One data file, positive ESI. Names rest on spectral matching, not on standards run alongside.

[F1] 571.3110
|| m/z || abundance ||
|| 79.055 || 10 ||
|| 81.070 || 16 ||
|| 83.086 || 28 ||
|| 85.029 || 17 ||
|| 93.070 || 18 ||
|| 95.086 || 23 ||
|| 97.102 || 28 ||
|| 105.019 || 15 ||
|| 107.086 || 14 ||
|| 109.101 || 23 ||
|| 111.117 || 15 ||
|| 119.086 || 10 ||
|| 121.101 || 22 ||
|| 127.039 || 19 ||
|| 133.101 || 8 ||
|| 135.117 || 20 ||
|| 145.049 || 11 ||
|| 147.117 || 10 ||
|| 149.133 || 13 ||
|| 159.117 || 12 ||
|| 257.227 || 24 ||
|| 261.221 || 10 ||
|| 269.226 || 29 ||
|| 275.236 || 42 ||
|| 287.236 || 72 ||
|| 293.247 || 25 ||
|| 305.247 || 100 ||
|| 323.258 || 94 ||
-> Composition C29H47O11+; not identified further. Likely class: Prenol lipids. Retention 401 s.
Peaks:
  323.258 C20H35O3+
  305.247 C20H33O2+
  293.247 C19H33O2+
  287.236 C20H31O+
  275.236 C19H31O+
  269.226 C20H29+
  261.221 C18H29O+
  257.227 C19H29+
  159.117 C12H15+
  149.133 C11H17+
  147.117 C11H15+
  145.049 C6H9O4+
  135.117 C10H15+
  133.101 C10H13+
  127.039 C6H7O3+
  121.101 C9H13+
  119.086 C9H11+
  111.117 C8H15+
  109.101 C8H13+
  107.086 C8H11+
  105.019 C3H5O4+
  97.102 C7H13+
  95.086 C7H11+
  93.070 C7H9+
  85.029 C4H5O2+
  83.086 C6H11+
  81.070 C6H9+
  79.055 C6H7+

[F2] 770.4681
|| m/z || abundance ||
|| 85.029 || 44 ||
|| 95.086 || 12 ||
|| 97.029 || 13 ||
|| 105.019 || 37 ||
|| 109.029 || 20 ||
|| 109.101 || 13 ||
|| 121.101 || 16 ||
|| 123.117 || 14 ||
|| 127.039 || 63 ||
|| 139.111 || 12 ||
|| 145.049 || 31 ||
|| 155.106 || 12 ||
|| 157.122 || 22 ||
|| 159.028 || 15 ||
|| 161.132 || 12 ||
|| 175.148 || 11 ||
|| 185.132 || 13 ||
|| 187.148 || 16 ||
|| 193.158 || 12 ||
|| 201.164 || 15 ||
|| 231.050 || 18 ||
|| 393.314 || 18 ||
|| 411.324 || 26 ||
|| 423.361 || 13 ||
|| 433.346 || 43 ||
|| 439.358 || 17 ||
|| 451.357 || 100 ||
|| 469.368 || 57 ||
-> C40H68NO13+; most likely C40H64O13 as [M+NH4]+. No structure assigned. Retention 397 s.
Peaks:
  469.368 C31H49O3+
  451.357 C31H47O2+
  439.358 C30H47O2+
  423.361 C30H47O+
  411.324 C28H43O2+
  393.314 C28H41O+
  231.050 C9H11O7+
  201.164 C15H21+
  193.158 C13H21O+
  187.148 C14H19+
  185.132 C14H17+
  175.148 C13H19+
  161.132 C12H17+
  159.028 C6H7O5+
  157.122 C9H17O2+
  155.106 C9H15O2+
  145.049 C6H9O4+
  139.111 C9H15O+
  127.039 C6H7O3+
  123.117 C9H15+
  121.101 C9H13+
  109.101 C8H13+
  109.029 C6H5O2+
  105.019 C3H5O4+
  97.029 C5H5O2+
  95.086 C7H11+
  85.029 C4H5O2+

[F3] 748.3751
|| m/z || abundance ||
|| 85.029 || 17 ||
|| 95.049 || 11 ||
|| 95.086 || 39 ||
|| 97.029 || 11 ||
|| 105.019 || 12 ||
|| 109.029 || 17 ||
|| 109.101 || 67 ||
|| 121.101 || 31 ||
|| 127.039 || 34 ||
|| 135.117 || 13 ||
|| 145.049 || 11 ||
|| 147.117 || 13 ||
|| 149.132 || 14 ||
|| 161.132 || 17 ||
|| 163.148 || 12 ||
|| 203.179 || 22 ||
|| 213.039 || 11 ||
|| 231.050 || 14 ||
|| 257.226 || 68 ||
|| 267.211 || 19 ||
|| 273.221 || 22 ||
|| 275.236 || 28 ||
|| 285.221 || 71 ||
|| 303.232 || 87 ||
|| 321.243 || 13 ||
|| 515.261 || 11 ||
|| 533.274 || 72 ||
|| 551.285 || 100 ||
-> C35H58NO16+; most likely C35H54O16 as [M+NH4]+. No structure assigned. Retention 358 s.
Peaks:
  551.285 C29H43O10+ loss of C6H15NO6
  321.243 C20H33O3+
  303.232 C20H31O2+
  285.221 C20H29O+
  275.236 C19H31O+
  273.221 C19H29O+
  267.211 C20H27+
  257.226 C19H29+
  231.050 C9H11O7+
  213.039 C9H9O6+
  203.179 C15H23+
  163.148 C12H19+
  161.132 C12H17+
  149.132 C11H17+
  147.117 C11H15+
  145.049 C6H9O4+
  135.117 C10H15+
  127.039 C6H7O3+
  121.101 C9H13+
  109.101 C8H13+
  109.029 C6H5O2+
  105.019 C3H5O4+
  97.029 C5H5O2+
  95.086 C7H11+
  95.049 C6H7O+
  85.029 C4H5O2+

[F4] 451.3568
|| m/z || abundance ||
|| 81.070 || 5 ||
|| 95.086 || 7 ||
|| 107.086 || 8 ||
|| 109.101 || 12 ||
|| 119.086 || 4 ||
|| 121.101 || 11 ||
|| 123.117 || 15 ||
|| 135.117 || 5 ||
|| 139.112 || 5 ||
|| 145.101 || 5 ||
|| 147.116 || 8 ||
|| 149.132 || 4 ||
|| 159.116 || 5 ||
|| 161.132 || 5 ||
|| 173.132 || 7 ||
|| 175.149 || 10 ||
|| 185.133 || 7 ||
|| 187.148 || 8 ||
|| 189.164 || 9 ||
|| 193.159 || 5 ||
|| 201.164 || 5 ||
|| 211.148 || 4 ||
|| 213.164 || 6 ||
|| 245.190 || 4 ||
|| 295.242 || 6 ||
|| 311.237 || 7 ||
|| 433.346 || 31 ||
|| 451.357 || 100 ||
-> Composition C31H47O2+; not identified further. Retention 382 s.
Peaks:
  451.357 C31H47O2+ (precursor)
  433.346 C31H45O+ loss of H2O
  311.237 C22H31O+ loss of C9H16O
  295.242 C22H31+ loss of C9H16O2
  245.190 C17H25O+
  213.164 C16H21+
  211.148 C16H19+
  201.164 C15H21+
  193.159 C13H21O+
  189.164 C14H21+
  187.148 C14H19+
  185.133 C14H17+
  175.149 C13H19+
  173.132 C13H17+
  161.132 C12H17+
  159.116 C12H15+
  149.132 C11H17+
  147.116 C11H15+
  145.101 C11H13+
  139.112 C9H15O+
  135.117 C10H15+
  123.117 C9H15+
  121.101 C9H13+
  119.086 C9H11+
  109.101 C8H13+
  107.086 C8H11+
  95.086 C7H11+
  81.070 C6H9+

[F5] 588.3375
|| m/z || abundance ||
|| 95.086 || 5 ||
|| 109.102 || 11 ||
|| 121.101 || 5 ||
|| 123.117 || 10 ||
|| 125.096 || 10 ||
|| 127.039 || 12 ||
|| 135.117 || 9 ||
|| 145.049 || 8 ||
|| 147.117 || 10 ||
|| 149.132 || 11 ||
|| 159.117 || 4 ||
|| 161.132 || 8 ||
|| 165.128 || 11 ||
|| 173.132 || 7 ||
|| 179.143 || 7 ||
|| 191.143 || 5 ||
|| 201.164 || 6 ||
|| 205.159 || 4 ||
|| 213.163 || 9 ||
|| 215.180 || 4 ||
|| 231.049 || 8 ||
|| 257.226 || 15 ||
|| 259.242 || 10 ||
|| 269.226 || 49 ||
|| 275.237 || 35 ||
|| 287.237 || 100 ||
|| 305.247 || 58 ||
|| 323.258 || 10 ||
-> C29H50NO11+; most likely C29H46O11 as [M+NH4]+. No structure assigned. Likely class: Prenol lipids. Retention 410 s.
Peaks:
  323.258 C20H35O3+
  305.247 C20H33O2+
  287.237 C20H31O+
  275.237 C19H31O+
  269.226 C20H29+
  259.242 C19H31+
  257.226 C19H29+
  231.049 C9H11O7+
  215.180 C16H23+
  213.163 C16H21+
  205.159 C14H21O+
  201.164 C15H21+
  191.143 C13H19O+
  179.143 C12H19O+
  173.132 C13H17+
  165.128 C11H17O+
  161.132 C12H17+
  159.117 C12H15+
  149.132 C11H17+
  147.117 C11H15+
  145.049 C6H9O4+
  135.117 C10H15+
  127.039 C6H7O3+
  125.096 C8H13O+
  123.117 C9H15+
  121.101 C9H13+
  109.102 C8H13+
  95.086 C7H11+

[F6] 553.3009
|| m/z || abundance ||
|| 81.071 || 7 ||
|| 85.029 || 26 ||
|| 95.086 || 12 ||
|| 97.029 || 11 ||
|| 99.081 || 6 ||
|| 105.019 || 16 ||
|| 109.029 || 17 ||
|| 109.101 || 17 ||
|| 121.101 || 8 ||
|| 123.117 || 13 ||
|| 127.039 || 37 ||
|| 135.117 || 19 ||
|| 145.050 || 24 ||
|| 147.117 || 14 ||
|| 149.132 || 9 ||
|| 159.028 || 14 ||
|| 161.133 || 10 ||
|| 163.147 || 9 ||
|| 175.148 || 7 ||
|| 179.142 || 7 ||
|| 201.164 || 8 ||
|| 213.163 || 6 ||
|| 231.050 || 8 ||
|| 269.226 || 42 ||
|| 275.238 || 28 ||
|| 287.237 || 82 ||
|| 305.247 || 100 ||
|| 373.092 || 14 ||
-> C29H45O10+; most likely C29H44O10 as [M+H]+. No structure assigned. Likely class: Prenol lipids. Retention 364 s.
Peaks:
  305.247 C20H33O2+
  287.237 C20H31O+
  275.238 C19H31O+
  269.226 C20H29+
  231.050 C9H11O7+
  213.163 C16H21+
  201.164 C15H21+
  179.142 C12H19O+
  175.148 C13H19+
  163.147 C12H19+
  161.133 C12H17+
  159.028 C6H7O5+
  149.132 C11H17+
  147.117 C11H15+
  145.050 C6H9O4+
  135.117 C10H15+
  127.039 C6H7O3+
  123.117 C9H15+
  121.101 C9H13+
  109.101 C8H13+
  109.029 C6H5O2+
  105.019 C3H5O4+
  99.081 C6H11O+
  97.029 C5H5O2+
  95.086 C7H11+
  85.029 C4H5O2+
  81.071 C6H9+

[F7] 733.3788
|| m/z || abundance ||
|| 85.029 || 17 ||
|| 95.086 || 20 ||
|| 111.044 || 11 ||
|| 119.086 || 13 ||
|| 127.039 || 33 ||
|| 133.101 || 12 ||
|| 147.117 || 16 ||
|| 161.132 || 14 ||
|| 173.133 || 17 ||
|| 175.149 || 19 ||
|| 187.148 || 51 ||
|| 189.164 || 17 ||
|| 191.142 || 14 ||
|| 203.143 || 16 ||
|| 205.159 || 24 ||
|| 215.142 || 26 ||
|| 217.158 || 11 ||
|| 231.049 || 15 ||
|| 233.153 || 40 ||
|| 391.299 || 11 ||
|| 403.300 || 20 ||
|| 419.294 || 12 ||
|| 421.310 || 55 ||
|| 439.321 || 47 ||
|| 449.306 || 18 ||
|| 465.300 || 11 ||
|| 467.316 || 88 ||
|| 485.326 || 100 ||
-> C39H57O13+; most likely C39H56O13 as [M+H]+. No structure assigned. Retention 402 s.
Peaks:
  485.326 C30H45O5+
  467.316 C30H43O4+
  465.300 C30H41O4+
  449.306 C30H41O3+
  439.321 C29H43O3+
  421.310 C29H41O2+
  419.294 C29H39O2+
  403.300 C29H39O+
  391.299 C28H39O+
  233.153 C15H21O2+
  231.049 C9H11O7+
  217.158 C15H21O+
  215.142 C15H19O+
  205.159 C14H21O+
  203.143 C14H19O+
  191.142 C13H19O+
  189.164 C14H21+
  187.148 C14H19+
  175.149 C13H19+
  173.133 C13H17+
  161.132 C12H17+
  147.117 C11H15+
  133.101 C10H13+
  127.039 C6H7O3+
  119.086 C9H11+
  111.044 C6H7O2+
  95.086 C7H11+
  85.029 C4H5O2+

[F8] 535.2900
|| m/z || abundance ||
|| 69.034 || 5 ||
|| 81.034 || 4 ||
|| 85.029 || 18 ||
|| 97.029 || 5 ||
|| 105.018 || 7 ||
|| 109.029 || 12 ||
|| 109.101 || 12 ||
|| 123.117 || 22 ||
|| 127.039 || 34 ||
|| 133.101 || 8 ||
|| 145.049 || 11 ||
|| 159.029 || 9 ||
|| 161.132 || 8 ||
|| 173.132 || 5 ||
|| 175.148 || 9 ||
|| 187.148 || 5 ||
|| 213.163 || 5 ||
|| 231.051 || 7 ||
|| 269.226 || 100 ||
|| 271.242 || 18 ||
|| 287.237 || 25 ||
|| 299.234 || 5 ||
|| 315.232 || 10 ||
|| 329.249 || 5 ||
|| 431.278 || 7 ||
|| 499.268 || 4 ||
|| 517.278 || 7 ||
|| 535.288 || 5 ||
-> Composition C29H43O9+; not identified further. Retention 401 s.
Peaks:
  535.288 C29H43O9+ (precursor)
  517.278 C29H41O8+ loss of H2O
  499.268 C29H39O7+ loss of 2 H2O
  431.278 C26H39O5+ loss of C3H4O4
  329.249 C22H33O2+
  315.232 C21H31O2+
  287.237 C20H31O+
  271.242 C20H31+
  269.226 C20H29+
  231.051 C9H11O7+
  213.163 C16H21+
  187.148 C14H19+
  175.148 C13H19+
  173.132 C13H17+
  161.132 C12H17+
  159.029 C6H7O5+
  145.049 C6H9O4+
  133.101 C10H13+
  127.039 C6H7O3+
  123.117 C9H15+
  109.101 C8H13+
  109.029 C6H5O2+
  105.018 C3H5O4+
  97.029 C5H5O2+
  85.029 C4H5O2+
  81.034 C5H5O+
  69.034 C4H5O+

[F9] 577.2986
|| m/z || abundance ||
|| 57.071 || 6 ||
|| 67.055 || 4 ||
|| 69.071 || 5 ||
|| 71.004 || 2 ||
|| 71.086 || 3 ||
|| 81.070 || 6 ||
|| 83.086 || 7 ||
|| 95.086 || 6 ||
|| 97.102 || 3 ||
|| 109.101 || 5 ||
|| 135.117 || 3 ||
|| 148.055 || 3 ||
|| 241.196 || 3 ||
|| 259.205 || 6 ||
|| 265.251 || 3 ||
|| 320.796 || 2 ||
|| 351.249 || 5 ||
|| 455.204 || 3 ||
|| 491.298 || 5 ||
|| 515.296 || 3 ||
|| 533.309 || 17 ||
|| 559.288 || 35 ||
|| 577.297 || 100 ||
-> C29H46NaO10+; most likely C29H46O10 as [M+Na]+. No structure assigned. Likely class: Prenol lipids. Another ion of the same compound would help confirm this. Retention 421 s.
Peaks:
  577.297 C29H46NaO10+ (precursor)
  559.288 C29H44NaO9+ loss of H2O
  533.309 C28H46NaO8+ loss of CO2
  515.296 C28H44NaO7+ loss of CH2O3
  491.298 C26H44NaO7+ loss of C3H2O3
  351.249 C19H36NaO4+
  265.251 C16H34NaO+
  259.205 C18H27O+
  241.196 C18H25+
  135.117 C10H15+
  109.101 C8H13+
  97.102 C7H13+
  95.086 C7H11+
  83.086 C6H11+
  81.070 C6H9+
  71.086 C5H11+
  69.071 C5H9+
  67.055 C5H7+
  57.071 C4H9+

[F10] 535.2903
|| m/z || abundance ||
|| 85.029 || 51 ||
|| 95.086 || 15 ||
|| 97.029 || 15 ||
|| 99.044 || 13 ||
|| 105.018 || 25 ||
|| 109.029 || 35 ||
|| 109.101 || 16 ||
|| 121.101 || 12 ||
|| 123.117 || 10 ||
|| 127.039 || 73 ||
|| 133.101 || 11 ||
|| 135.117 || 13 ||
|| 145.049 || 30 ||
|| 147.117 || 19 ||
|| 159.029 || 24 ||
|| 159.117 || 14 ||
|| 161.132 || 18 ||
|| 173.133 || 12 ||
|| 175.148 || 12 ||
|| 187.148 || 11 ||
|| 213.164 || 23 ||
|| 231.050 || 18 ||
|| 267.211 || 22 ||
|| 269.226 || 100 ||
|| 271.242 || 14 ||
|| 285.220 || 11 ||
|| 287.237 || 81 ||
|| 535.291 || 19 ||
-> Composition C29H43O9+; not identified further. Likely class: Prenol lipids. Retention 364 s.
Peaks:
  535.291 C29H43O9+ (precursor)
  287.237 C20H31O+
  285.220 C20H29O+
  271.242 C20H31+
  269.226 C20H29+
  267.211 C20H27+
  231.050 C9H11O7+
  213.164 C16H21+
  187.148 C14H19+
  175.148 C13H19+
  173.133 C13H17+
  161.132 C12H17+
  159.117 C12H15+
  159.029 C6H7O5+
  147.117 C11H15+
  145.049 C6H9O4+
  135.117 C10H15+
  133.101 C10H13+
  127.039 C6H7O3+
  123.117 C9H15+
  121.101 C9H13+
  109.101 C8H13+
  109.029 C6H5O2+
  105.018 C3H5O4+
  99.044 C5H7O2+
  97.029 C5H5O2+
  95.086 C7H11+
  85.029 C4H5O2+

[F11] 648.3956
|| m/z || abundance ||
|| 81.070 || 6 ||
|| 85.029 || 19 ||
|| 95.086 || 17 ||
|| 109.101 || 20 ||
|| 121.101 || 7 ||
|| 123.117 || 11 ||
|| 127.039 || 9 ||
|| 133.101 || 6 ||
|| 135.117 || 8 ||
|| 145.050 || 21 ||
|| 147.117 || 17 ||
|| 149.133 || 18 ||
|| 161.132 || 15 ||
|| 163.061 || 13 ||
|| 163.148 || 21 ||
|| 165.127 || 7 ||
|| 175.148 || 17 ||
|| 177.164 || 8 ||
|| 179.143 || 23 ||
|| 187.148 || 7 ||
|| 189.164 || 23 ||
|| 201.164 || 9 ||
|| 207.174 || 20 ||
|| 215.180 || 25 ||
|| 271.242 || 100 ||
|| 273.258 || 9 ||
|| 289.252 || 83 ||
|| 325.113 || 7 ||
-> Level 3: C32H54O12 | [M+NH4]+ | Lyciumoside I or isomer | C=CC(C)(CCC=C(C)CCC=C(C)CCC=C(C)COC1OC(CO)C(O)C(O)C1O)OC1OC(CO)C(O)C(O)C1O. Retention 349 s.
Peaks:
  325.113 C12H21O10+
  289.252 C20H33O+
  273.258 C20H33+
  271.242 C20H31+
  215.180 C16H23+
  201.164 C15H21+
  189.164 C14H21+
  177.164 C13H21+
  175.148 C13H19+
  163.148 C12H19+
  163.061 C6H11O5+
  161.132 C12H17+
  149.133 C11H17+
  147.117 C11H15+
  145.050 C6H9O4+
  135.117 C10H15+
  123.117 C9H15+
  121.101 C9H13+
  109.101 C8H13+

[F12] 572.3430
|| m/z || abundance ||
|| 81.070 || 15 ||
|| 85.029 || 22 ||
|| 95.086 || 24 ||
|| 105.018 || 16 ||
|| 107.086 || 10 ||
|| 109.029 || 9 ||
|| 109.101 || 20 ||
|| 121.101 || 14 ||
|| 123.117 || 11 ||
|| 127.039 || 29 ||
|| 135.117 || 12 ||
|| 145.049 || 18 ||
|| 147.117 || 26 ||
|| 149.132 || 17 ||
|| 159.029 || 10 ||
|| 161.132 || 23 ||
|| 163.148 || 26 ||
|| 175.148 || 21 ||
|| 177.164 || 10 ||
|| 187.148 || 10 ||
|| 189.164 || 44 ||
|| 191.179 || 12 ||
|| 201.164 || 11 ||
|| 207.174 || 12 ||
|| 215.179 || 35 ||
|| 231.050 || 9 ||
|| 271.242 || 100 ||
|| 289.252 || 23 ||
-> C29H50NO10+; most likely C29H46O10 as [M+NH4]+. No structure assigned. Likely class: Prenol lipids. Retention 421 s.
Peaks:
  289.252 C20H33O+
  271.242 C20H31+
  231.050 C9H11O7+
  215.179 C16H23+
  207.174 C14H23O+
  201.164 C15H21+
  191.179 C14H23+
  189.164 C14H21+
  187.148 C14H19+
  177.164 C13H21+
  175.148 C13H19+
  163.148 C12H19+
  161.132 C12H17+
  159.029 C6H7O5+
  149.132 C11H17+
  147.117 C11H15+
  145.049 C6H9O4+
  135.117 C10H15+
  127.039 C6H7O3+
  123.117 C9H15+
  121.101 C9H13+
  109.101 C8H13+
  109.029 C6H5O2+
  107.086 C8H11+
  105.018 C3H5O4+
  95.086 C7H11+
  85.029 C4H5O2+
  81.070 C6H9+

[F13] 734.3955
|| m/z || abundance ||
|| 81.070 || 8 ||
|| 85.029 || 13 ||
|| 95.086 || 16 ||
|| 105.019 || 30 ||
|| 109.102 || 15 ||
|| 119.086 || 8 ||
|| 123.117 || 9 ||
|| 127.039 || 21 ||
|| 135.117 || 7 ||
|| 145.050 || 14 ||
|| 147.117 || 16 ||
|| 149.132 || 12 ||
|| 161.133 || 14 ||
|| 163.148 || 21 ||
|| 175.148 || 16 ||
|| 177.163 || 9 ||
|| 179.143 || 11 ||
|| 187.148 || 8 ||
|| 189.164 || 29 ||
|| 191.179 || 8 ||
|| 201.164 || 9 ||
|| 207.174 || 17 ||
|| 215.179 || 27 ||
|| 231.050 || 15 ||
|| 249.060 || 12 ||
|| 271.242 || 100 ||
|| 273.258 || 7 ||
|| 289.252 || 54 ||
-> C35H60NO15+; most likely C35H56O15 as [M+NH4]+. No structure assigned. Retention 360 s.
Peaks:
  289.252 C20H33O+
  273.258 C20H33+
  271.242 C20H31+
  249.060 C9H13O8+
  231.050 C9H11O7+
  215.179 C16H23+
  207.174 C14H23O+
  201.164 C15H21+
  191.179 C14H23+
  189.164 C14H21+
  187.148 C14H19+
  179.143 C12H19O+
  177.163 C13H21+
  175.148 C13H19+
  163.148 C12H19+
  161.133 C12H17+
  149.132 C11H17+
  147.117 C11H15+
  145.050 C6H9O4+
  135.117 C10H15+
  127.039 C6H7O3+
  123.117 C9H15+
  119.086 C9H11+
  109.102 C8H13+
  105.019 C3H5O4+
  95.086 C7H11+
  85.029 C4H5O2+
  81.070 C6H9+

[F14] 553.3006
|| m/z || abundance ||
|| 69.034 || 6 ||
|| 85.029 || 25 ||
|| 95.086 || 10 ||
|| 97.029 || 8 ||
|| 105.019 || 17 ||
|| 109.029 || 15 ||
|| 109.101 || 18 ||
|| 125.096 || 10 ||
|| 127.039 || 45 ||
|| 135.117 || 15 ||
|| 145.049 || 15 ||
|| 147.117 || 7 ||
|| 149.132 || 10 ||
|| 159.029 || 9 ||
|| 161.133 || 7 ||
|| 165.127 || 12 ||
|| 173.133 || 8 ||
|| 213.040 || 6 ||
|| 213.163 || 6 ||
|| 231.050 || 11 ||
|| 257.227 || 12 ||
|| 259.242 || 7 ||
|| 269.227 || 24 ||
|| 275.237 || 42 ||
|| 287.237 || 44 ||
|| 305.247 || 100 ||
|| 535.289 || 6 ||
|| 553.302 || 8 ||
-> Composition C29H45O10+; not identified further. Retention 400 s.
Peaks:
  553.302 C29H45O10+ (precursor)
  535.289 C29H43O9+ loss of H2O
  305.247 C20H33O2+
  287.237 C20H31O+
  275.237 C19H31O+
  269.227 C20H29+
  259.242 C19H31+
  257.227 C19H29+
  231.050 C9H11O7+
  213.163 C16H21+
  213.040 C9H9O6+
  173.133 C13H17+
  165.127 C11H17O+
  161.133 C12H17+
  159.029 C6H7O5+
  149.132 C11H17+
  147.117 C11H15+
  145.049 C6H9O4+
  135.117 C10H15+
  127.039 C6H7O3+
  125.096 C8H13O+
  109.101 C8H13+
  109.029 C6H5O2+
  105.019 C3H5O4+
  97.029 C5H5O2+
  95.086 C7H11+
  85.029 C4H5O2+
  69.034 C4H5O+

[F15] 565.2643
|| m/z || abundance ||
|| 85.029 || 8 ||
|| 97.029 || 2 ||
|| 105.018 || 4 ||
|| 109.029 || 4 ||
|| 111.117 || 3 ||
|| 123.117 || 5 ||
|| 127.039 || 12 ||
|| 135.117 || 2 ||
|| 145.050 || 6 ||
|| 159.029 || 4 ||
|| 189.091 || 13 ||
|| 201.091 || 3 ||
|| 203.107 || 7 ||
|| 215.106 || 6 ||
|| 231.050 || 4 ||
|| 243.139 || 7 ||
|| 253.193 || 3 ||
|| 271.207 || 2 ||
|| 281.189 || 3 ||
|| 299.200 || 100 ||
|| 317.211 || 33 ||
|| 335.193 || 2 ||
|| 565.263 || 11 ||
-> C29H41O11+; most likely C29H40O11 as [M+H]+. No structure assigned. Likely class: Prenol lipids. Retention 381 s.
Peaks:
  565.263 C29H41O11+ (precursor)
  317.211 C20H29O3+
  299.200 C20H27O2+
  243.139 C16H19O2+
  215.106 C14H15O2+
  203.107 C13H15O2+
  189.091 C12H13O2+
  145.050 C6H9O4+
  127.039 C6H7O3+
  123.117 C9H15+
  109.029 C6H5O2+
  85.029 C4H5O2+

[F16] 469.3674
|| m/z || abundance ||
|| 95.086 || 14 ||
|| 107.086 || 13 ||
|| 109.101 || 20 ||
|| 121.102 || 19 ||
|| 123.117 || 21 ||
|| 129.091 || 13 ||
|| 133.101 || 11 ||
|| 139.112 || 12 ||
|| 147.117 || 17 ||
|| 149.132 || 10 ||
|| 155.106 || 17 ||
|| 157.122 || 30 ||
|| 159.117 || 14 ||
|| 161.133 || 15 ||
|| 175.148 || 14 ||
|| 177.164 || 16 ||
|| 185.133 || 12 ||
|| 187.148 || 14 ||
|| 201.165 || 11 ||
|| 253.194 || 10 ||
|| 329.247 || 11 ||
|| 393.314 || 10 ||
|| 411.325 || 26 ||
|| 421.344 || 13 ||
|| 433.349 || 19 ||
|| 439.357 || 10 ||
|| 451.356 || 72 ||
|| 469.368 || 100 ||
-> Composition C31H49O3+; not identified further. Retention 382 s.
Peaks:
  469.368 C31H49O3+ (precursor)
  451.356 C31H47O2+ loss of H2O
  439.357 C30H47O2+ loss of CH2O
  421.344 C30H45O+ loss of CH4O2
  411.325 C28H43O2+ loss of C3H6O
  393.314 C28H41O+ loss of C3H8O2
  329.247 C22H33O2+ loss of C9H16O
  253.194 C19H25+
  201.165 C15H21+
  187.148 C14H19+
  185.133 C14H17+
  177.164 C13H21+
  175.148 C13H19+
  161.133 C12H17+
  159.117 C12H15+
  157.122 C9H17O2+
  155.106 C9H15O2+
  149.132 C11H17+
  147.117 C11H15+
  139.112 C9H15O+
  133.101 C10H13+
  129.091 C7H13O2+
  123.117 C9H15+
  121.102 C9H13+
  109.101 C8H13+
  107.086 C8H11+
  95.086 C7H11+

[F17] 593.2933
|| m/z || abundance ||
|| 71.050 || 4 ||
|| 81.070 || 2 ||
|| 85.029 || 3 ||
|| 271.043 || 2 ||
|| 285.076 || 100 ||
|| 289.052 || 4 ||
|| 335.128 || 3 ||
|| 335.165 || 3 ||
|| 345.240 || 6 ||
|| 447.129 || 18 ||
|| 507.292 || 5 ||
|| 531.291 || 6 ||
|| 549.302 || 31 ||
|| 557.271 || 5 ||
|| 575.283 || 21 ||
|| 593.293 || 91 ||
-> C29H46NaO11+; most likely C29H46O11 as [M+Na]+. No structure assigned. Likely class: Prenol lipids. Retention 364 s.
Chance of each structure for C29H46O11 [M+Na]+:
  C=C1C(OC2OC(COC(=O)CC(=O)O)C(O)C(O)C2O)CC2C(C)(C)C(O)CCC2(C)C1CCC(C)=CCO 0.22
  other 0.78
Peaks:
  593.293 C29H46NaO11+ (precursor)
  575.283 C29H44NaO10+ loss of H2O
  549.302 C28H46NaO9+ loss of CO2
  531.291 C28H44NaO8+ loss of CH2O3
  507.292 C26H44NaO8+ loss of C3H2O3
  345.240 C20H34NaO3+
  289.052 C9H14NaO9+
  285.076 C16H13O5+
  71.050 C4H7O+

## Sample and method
Species: Satureja montana
Mass spectrometer: Orbitrap Fusion
Setting: botanical garden, adult live plants
Material: flower
Data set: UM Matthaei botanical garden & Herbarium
Keywords: Plant peptides
MassIVE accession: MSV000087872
